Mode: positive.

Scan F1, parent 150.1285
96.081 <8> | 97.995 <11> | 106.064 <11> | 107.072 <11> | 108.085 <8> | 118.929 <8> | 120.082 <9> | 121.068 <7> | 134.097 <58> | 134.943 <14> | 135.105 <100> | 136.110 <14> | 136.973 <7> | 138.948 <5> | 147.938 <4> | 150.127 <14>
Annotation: Composition C10H16N+; not identified further. Likely class: Pyridines and derivatives. (p = 1.00). RT = 2.9 min

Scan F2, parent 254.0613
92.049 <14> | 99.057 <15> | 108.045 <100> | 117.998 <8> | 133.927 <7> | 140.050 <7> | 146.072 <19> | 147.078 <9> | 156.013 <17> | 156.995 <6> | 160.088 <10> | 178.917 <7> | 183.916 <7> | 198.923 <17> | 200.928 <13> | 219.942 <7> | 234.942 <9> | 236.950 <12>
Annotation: Likely formula C10H11N3O3S ([M+H]+, ion C10H12N3O3S+). (p = 0.98). RT = 3.4 min

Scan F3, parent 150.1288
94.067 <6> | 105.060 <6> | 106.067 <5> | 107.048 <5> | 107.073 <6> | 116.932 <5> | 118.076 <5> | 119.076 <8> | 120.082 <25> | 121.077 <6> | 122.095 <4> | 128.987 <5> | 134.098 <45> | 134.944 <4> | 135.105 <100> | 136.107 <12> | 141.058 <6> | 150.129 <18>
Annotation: Composition C10H16N+; not identified further. (p = 1.00). RT = 4.5 min

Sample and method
Organism: Homo sapiens
Instrument: maXis
This injection: extract: ethyl acetate then methanol; method: maXis qTOF, positive mode; clinical group: cystic fibrosis; material: sputum
Project: 4y longitudinal
